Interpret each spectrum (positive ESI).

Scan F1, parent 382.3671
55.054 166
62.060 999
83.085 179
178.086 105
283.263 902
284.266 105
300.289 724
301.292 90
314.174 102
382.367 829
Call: [M+H]+ of NAE 22:1, C24H47NO2 (rule-based lipid annotation). RT = 462 s.
Fragment ions: 382.367 C24H48NO2+ (precursor) | 300.289 C18H38NO2+ | 283.263 C18H35O2+ | 83.085 C6H11+ | 62.060 C2H8NO+ | 55.054 C4H7+

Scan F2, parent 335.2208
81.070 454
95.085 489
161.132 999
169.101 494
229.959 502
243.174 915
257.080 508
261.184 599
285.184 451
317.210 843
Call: Ion formula C20H31O4+; adduct and structure open. RT = 464 s.
Fragment ions: 317.210 C20H29O3+ | 285.184 C19H25O2+ | 261.184 C17H25O2+ | 243.174 C17H23O+ | 169.101 C13H13+ | 161.132 C12H17+ | 95.085 C7H11+ | 81.070 C6H9+

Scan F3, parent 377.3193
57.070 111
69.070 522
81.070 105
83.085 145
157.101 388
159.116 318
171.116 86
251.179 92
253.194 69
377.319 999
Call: Ion formula C28H41+; adduct and structure open. RT = 465 s.
Structure candidates for C28H44O2 [M+H-2H2O]+, most likely first: CC1=C(C=CC2=CCCC3(C)C2CCC3C(C)C=CC(C)C(C)C)CC(O)CC1O, p=0.06 | CC(C)C(C)C=CC(C)C1CCC2C3=C(CCC21C)C1(C)CCC(O)CC1(O)C=C3 (in silico), p=0.05 | not listed, p=0.89
Fragment ions: 377.319 C28H41+ (precursor) | 253.194 C19H25+ | 251.179 C19H23+ | 171.116 C13H15+ | 159.116 C12H15+ | 157.101 C12H13+ | 83.085 C6H11+ | 81.070 C6H9+ | 69.070 C5H9+ | 57.070 C4H9+

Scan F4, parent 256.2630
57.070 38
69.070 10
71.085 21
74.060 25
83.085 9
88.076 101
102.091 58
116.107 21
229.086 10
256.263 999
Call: Neutral formula C16H33NO ([M+H]+); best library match Palmitamide, SMILES CCCCCCCCCCCCCCCC(N)=O. Lipid shorthand: FA 16:0 amide. Chain, branch and double-bond positions are not determined. RT = 465 s.
Fragment ions: 256.263 C16H34NO+ (precursor) | 116.107 C6H14NO+ | 102.091 C5H12NO+ | 88.076 C4H10NO+ | 83.085 C6H11+ | 74.060 C3H8NO+ | 71.085 C5H11+ | 69.070 C5H9+ | 57.070 C4H9+

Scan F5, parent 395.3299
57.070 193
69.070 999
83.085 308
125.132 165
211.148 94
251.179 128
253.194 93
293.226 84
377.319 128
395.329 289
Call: Ion formula C28H43O+; adduct and structure open. Class: Steroids and steroid derivatives. RT = 466 s.
Fragment ions: 395.329 C28H43O+ (precursor) | 377.319 C28H41+ | 293.226 C22H29+ | 253.194 C19H25+ | 251.179 C19H23+ | 211.148 C16H19+ | 125.132 C9H17+ | 83.085 C6H11+ | 69.070 C5H9+ | 57.070 C4H9+

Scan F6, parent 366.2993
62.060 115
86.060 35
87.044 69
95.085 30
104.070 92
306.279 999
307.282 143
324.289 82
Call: C22H40NO3+; most likely C22H39NO3 as [M+H]+. No structure assigned. Class: Fatty Acyls. RT = 469 s.
Structure candidates for C22H39NO3 [M+H]+, most likely first: CCCCCC=CCC=CCCCCCCCC(=O)NCCOC(C)=O (in silico), p=0.22 | not listed, p=0.78
Fragment ions: 324.289 C20H38NO2+ | 306.279 C20H36NO+ | 104.070 C4H10NO2+ | 87.044 C4H7O2+ | 62.060 C2H8NO+

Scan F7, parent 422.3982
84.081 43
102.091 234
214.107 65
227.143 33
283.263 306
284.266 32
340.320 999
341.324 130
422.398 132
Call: Ion formula C27H52NO2+; adduct and structure open. RT = 476 s.
Fragment ions: 422.398 C27H52NO2+ (precursor) | 340.320 C21H42NO2+ | 283.263 C18H35O2+ | 102.091 C5H12NO+ | 84.081 C5H10N+

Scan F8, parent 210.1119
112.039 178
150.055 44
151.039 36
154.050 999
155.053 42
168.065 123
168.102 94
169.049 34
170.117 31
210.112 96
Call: C11H16NO3+; most likely C11H15NO3 as [M+H]+. No structure assigned. RT = 476 s.
Fragment ions: 210.112 C11H16NO3+ (precursor) | 168.102 C9H14NO2+ | 168.065 C8H10NO3+ | 154.050 C7H8NO3+ | 150.055 C8H8NO2+ | 112.039 C5H6NO2+

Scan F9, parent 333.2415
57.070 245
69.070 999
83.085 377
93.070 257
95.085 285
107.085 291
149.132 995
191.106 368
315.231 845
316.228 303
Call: Ion formula C21H33O3+; adduct and structure open. RT = 476 s.
Structure candidates for C21H32O3 [M+H]+, most likely first: Demethylincisterol A3, CC(C)C(C)C=CC(C)C1CCC2C3=CC(=O)OC3(O)CCC21C, p=0.32 | Fusariumin C, CCC(C)C(C)C=CC(C)C1CCC2=C(C(=O)O)C(=O)CCC21C, p=0.05 | not listed, p=0.63
Fragment ions: 315.231 C21H31O2+ | 191.106 C12H15O2+ | 149.132 C11H17+ | 107.085 C8H11+ | 95.085 C7H11+ | 93.070 C7H9+ | 83.085 C6H11+ | 69.070 C5H9+ | 57.070 C4H9+

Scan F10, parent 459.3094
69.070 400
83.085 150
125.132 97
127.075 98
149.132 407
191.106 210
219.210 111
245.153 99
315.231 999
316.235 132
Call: Ion formula C28H43O5+; adduct and structure open. Class: Prenol lipids. RT = 477 s.
Fragment ions: 315.231 C21H31O2+ | 245.153 C16H21O2+ | 219.210 C16H27+ | 191.106 C12H15O2+ | 149.132 C11H17+ | 127.075 C7H11O2+ | 125.132 C9H17+ | 83.085 C6H11+ | 69.070 C5H9+

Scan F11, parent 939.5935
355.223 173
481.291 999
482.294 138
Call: C56H84NaO10+; most likely C28H42O5 as [2M+Na]+. No structure assigned. Class: Prenol lipids. Another ion of the same compound would help confirm this. RT = 477 s.
Fragment ions: 481.291 C28H42NaO5+ | 355.223 C21H32NaO3+

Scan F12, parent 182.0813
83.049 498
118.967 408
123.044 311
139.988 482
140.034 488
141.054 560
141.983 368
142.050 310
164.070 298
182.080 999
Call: Ion formula C9H12NO3+; adduct and structure open. RT = 477 s.
Fragment ions: 182.080 C9H12NO3+ (precursor) | 164.070 C9H10NO2+ | 142.050 C6H8NO3+ | 141.054 C7H9O3+ | 140.034 C6H6NO3+ | 123.044 C7H7O2+ | 83.049 C5H7O+

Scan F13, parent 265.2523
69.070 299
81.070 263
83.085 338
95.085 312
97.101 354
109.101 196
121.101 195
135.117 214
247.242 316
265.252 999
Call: Ion formula C18H33O+; adduct and structure open. RT = 478 s.
Fragment ions: 265.252 C18H33O+ (precursor) | 247.242 C18H31+ | 135.117 C10H15+ | 109.101 C8H13+ | 97.101 C7H13+ | 95.085 C7H11+ | 83.085 C6H11+ | 81.070 C6H9+ | 69.070 C5H9+

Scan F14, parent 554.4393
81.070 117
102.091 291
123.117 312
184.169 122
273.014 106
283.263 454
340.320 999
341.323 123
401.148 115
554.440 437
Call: Ion formula C32H60NO6+; adduct and structure open. Class: Fatty Acyls. RT = 479 s.
Fragment ions: 554.440 C32H60NO6+ (precursor) | 340.320 C21H42NO2+ | 283.263 C18H35O2+ | 184.169 C11H22NO+ | 123.117 C9H15+ | 102.091 C5H12NO+ | 81.070 C6H9+

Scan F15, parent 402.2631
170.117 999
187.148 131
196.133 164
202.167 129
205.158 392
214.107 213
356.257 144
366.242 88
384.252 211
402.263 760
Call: C24H36NO4+; most likely C24H35NO4 as [M+H]+. No structure assigned. RT = 479 s.
Fragment ions: 402.263 C24H36NO4+ (precursor) | 384.252 C24H34NO3+ | 366.242 C24H32NO2+ | 356.257 C23H34NO2+ | 214.107 C10H16NO4+ | 205.158 C14H21O+ | 196.133 C11H18NO2+ | 187.148 C14H19+ | 170.117 C9H16NO2+

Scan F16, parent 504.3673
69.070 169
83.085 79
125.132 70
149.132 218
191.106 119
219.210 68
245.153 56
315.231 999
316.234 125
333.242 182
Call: Ion formula C30H50NO5+; adduct and structure open. RT = 480 s.
Fragment ions: 333.242 C21H33O3+ | 315.231 C21H31O2+ | 245.153 C16H21O2+ | 219.210 C16H27+ | 191.106 C12H15O2+ | 149.132 C11H17+ | 125.132 C9H17+ | 83.085 C6H11+ | 69.070 C5H9+

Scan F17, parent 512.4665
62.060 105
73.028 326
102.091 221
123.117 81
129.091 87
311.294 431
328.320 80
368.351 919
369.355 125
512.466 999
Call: Ion formula C31H62NO4+; adduct and structure open. Class: Fatty Acyls. RT = 481 s.
Fragment ions: 512.466 C31H62NO4+ (precursor) | 368.351 C23H46NO2+ | 328.320 C20H42NO2+ | 311.294 C20H39O2+ | 129.091 C7H13O2+ | 123.117 C9H15+ | 102.091 C5H12NO+ | 73.028 C3H5O2+ | 62.060 C2H8NO+

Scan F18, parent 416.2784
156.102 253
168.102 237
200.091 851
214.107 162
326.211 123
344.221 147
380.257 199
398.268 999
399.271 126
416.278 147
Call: Level 3: related to the [M+H]+ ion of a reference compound, CCC(C)c1c(O)c(C(=O)C2C3C(C)CC(C)CC3C=CC2C2(C)OC2C)c(O)n1C, with -CH2 (-14.0157 Da). That gives C25H37NO4 ([M+H]+). Suggests one CH2 fewer (demethylated form or lower homolog). The link is tentative. RT = 485 s.
Fragment ions: 416.278 C25H38NO4+ (precursor) | 398.268 C25H36NO3+ | 380.257 C25H34NO2+ | 344.221 C21H30NO3+ | 326.211 C21H28NO2+ | 214.107 C10H16NO4+ | 200.091 C9H14NO4+ | 168.102 C9H14NO2+ | 156.102 C8H14NO2+

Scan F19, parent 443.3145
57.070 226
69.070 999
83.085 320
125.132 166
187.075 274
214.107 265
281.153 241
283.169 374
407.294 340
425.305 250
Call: C28H43O4+; most likely C28H42O4 as [M+H]+. No structure assigned. RT = 486 s.
Fragment ions: 425.305 C28H41O3+ | 407.294 C28H39O2+ | 283.169 C19H23O2+ | 187.075 C12H11O2+ | 125.132 C9H17+ | 83.085 C6H11+ | 69.070 C5H9+ | 57.070 C4H9+

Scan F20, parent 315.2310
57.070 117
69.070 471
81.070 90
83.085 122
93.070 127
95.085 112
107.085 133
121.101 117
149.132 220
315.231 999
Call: Ion formula C21H31O2+; adduct and structure open. RT = 486 s.
Fragment ions: 315.231 C21H31O2+ (precursor) | 149.132 C11H17+ | 107.085 C8H11+ | 95.085 C7H11+ | 93.070 C7H9+ | 83.085 C6H11+ | 81.070 C6H9+ | 69.070 C5H9+ | 57.070 C4H9+

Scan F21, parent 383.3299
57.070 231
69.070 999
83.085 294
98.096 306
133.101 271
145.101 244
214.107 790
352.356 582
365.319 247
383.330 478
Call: Ion formula C27H43O+; adduct and structure open. RT = 486 s.
Fragment ions: 383.330 C27H43O+ (precursor) | 365.319 C27H41+ | 145.101 C11H13+ | 133.101 C10H13+ | 83.085 C6H11+ | 69.070 C5H9+ | 57.070 C4H9+

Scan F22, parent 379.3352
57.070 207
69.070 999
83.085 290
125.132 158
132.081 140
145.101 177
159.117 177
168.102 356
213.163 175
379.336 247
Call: Ion formula C28H43+; adduct and structure open. Class: Steroids and steroid derivatives. RT = 488 s.
Structure candidates, most likely first: Ergosterol, CC(C)C(C)C=CC(C)C1CCC2C3=CC=C4CC(O)CCC4(C)C3CCC21C as [M+H-H2O]+, p=0.26 | CC(C)C(C)C=CC(C)C1CCC2C3C(O)C=C4CC(O)CCC4(C)C3CCC12C as [M+H-2H2O]+, p=0.08 | CC1=C(C=CC2=CCCC3(C)C2CCC3C(C)C=CC(C)C(C)C)CC(O)CC1 as [M+H-H2O]+, p=0.04 | ergosta-7,22-diene-3beta,6beta-diol, CC(C)C(C)C=CC(C)C1CCC2C3=CC(O)C4CC(O)CCC4(C)C3CCC21C as [M+H-2H2O]+, p=0.03 | not listed, p=0.59
Fragment ions: 379.336 C28H43+ (precursor) | 213.163 C16H21+ | 159.117 C12H15+ | 145.101 C11H13+ | 125.132 C9H17+ | 83.085 C6H11+ | 69.070 C5H9+ | 57.070 C4H9+

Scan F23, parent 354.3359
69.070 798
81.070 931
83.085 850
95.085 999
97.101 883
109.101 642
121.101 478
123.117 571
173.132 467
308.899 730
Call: Ion formula C22H44NO2+; adduct and structure open. RT = 489 s.
Fragment ions: 173.132 C13H17+ | 123.117 C9H15+ | 109.101 C8H13+ | 97.101 C7H13+ | 95.085 C7H11+ | 83.085 C6H11+ | 81.070 C6H9+ | 69.070 C5H9+

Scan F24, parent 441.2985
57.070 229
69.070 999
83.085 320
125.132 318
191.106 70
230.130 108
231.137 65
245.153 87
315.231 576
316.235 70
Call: Ion formula C28H41O4+; adduct and structure open. RT = 491 s.
Fragment ions: 315.231 C21H31O2+ | 245.153 C16H21O2+ | 231.137 C15H19O2+ | 230.130 C15H18O2+• | 191.106 C12H15O2+ | 125.132 C9H17+ | 83.085 C6H11+ | 69.070 C5H9+ | 57.070 C4H9+

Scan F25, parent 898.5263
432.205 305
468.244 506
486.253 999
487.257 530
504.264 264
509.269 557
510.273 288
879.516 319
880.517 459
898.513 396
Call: Unknown. RT = 495 s

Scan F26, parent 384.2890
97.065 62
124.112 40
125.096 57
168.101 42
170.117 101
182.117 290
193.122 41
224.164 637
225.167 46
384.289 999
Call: Precursor ion composition C25H38NO2+; no structure assigned. RT = 498 s.
Fragment ions: 384.289 C25H38NO2+ (precursor) | 224.164 C13H22NO2+ | 193.122 C12H17O2+ | 182.117 C10H16NO2+ | 170.117 C9H16NO2+ | 168.101 C9H14NO2+ | 125.096 C8H13O+ | 124.112 C8H14N+ | 97.065 C6H9O+

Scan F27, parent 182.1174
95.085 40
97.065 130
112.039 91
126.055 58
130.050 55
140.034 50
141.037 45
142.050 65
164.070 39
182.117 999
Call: Ion formula C10H16NO2+; adduct and structure open. RT = 500 s.
Fragment ions: 182.117 C10H16NO2+ (precursor) | 126.055 C6H8NO2+ | 112.039 C5H6NO2+ | 97.065 C6H9O+ | 95.085 C7H11+

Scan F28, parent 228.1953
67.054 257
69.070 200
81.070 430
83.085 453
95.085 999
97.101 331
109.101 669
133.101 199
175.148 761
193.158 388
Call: Ion formula C13H26NO2+; adduct and structure open. Class: Fatty Acyls. RT = 501 s.
Fragment ions: 193.158 C13H21O+ | 175.148 C13H19+ | 133.101 C10H13+ | 109.101 C8H13+ | 97.101 C7H13+ | 95.085 C7H11+ | 83.085 C6H11+ | 81.070 C6H9+ | 69.070 C5H9+ | 67.054 C5H7+

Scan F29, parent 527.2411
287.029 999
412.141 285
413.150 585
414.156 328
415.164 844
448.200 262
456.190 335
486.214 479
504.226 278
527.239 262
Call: Unknown. RT = 502 s

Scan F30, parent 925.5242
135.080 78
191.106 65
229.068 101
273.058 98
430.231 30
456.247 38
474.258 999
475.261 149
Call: Unknown. RT = 504 s

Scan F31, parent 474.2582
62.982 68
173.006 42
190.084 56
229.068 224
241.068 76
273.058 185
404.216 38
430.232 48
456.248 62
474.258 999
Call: No annotation. RT = 504 s

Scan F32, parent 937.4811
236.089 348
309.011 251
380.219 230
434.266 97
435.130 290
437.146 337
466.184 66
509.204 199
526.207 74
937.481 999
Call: Unassigned. RT = 505 s

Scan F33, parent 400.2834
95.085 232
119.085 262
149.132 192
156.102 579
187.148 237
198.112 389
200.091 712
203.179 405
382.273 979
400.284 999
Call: C25H38NO3+; most likely C25H37NO3 as [M+H]+. No structure assigned. RT = 505 s.
Structure candidates for C25H37NO3 [M+H]+, most likely first: CC=C(C)C1C(C)=CC2CCCC(C)C2C1C(=O)C1=C(O)C(C(C)C)N(C)C1=O, p=0.42 | CC=C(C)C1C(C)=CC2CCCC(C)C2C1C(O)=C1C(=O)NC(C(C)CC)C1=O (in silico), p=0.04 | not listed, p=0.54
Fragment ions: 400.284 C25H38NO3+ (precursor) | 382.273 C25H36NO2+ | 203.179 C15H23+ | 198.112 C10H16NO3+ | 187.148 C14H19+ | 156.102 C8H14NO2+ | 149.132 C11H17+ | 119.085 C9H11+ | 95.085 C7H11+

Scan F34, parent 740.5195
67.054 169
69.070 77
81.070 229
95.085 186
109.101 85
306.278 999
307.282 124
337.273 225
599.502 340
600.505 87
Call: PE 36:4, C41H74NO8P, [M+H]+; phosphatidylethanolamine by its class-specific fragments. Only the total of carbons and double bonds is known. RT = 506 s.
Fragment ions: 599.502 C39H67O4+ | 337.273 C21H37O3+ | 306.278 C20H36NO+ | 109.101 C8H13+ | 95.085 C7H11+ | 81.070 C6H9+ | 69.070 C5H9+ | 67.054 C5H7+

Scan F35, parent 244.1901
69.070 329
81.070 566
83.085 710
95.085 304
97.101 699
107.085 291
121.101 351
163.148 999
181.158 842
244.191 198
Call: Level 3: related to the [M+H]+ ion of Brassylic acid, O=C(O)CCCCCCCCCCCC(=O)O, with +HN -O (-0.9840 Da). Likely C13H25NO3, observed as [M+H]+. Likely change: O replaced by NH (such as acid to amide). The link is tentative. RT = 507 s.
Fragment ions: 244.191 C13H26NO3+ (precursor) | 181.158 C12H21O+ | 163.148 C12H19+ | 107.085 C8H11+ | 97.101 C7H13+ | 95.085 C7H11+ | 83.085 C6H11+ | 81.070 C6H9+ | 69.070 C5H9+

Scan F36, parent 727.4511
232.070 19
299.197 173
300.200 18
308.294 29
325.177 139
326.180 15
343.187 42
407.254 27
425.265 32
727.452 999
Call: Unknown. RT = 508 s

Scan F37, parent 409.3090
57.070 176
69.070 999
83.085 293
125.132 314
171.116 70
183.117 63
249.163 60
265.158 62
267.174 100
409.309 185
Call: Ion formula C28H41O2+; adduct and structure open. RT = 511 s.
Structure candidates for C28H40O2 [M+H]+, most likely first: Tricholimbrin C, Cc1c2c(cc3c1CCC1(C)C3C(=O)CC1C(C)C=CC(C)C(C)C)CCC(O)C2, p=0.08 | Citreoanthrasteroide A, Cc1c2c(cc3c1C(=O)CC1(C)C3CCC1C(C)C=CC(C)C(C)C)CCC(O)C2, p=0.03 | not listed, p=0.89
Fragment ions: 409.309 C28H41O2+ (precursor) | 267.174 C19H23O+ | 265.158 C19H21O+ | 249.163 C19H21+ | 183.117 C14H15+ | 171.116 C13H15+ | 125.132 C9H17+ | 83.085 C6H11+ | 69.070 C5H9+ | 57.070 C4H9+

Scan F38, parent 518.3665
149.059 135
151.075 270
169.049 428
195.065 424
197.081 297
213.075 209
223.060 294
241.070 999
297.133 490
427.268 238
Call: C27H52NO8+; most likely C27H48O8 as [M+NH4]+. No structure assigned. RT = 513 s.
Fragment ions: 241.070 C11H13O6+ | 223.060 C11H11O5+ | 213.075 C10H13O5+ | 197.081 C10H13O4+ | 195.065 C10H11O4+ | 169.049 C8H9O4+ | 151.075 C9H11O2+ | 149.059 C9H9O2+

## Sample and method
Species: Alternaria
Acquired on: Q Exactive
Study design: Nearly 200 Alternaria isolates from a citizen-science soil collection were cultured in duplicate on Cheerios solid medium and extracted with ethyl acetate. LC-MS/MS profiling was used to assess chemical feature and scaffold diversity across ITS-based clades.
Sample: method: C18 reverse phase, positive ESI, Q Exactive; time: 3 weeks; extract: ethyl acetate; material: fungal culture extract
Project: Chemical and Genetic Fungal Diversity
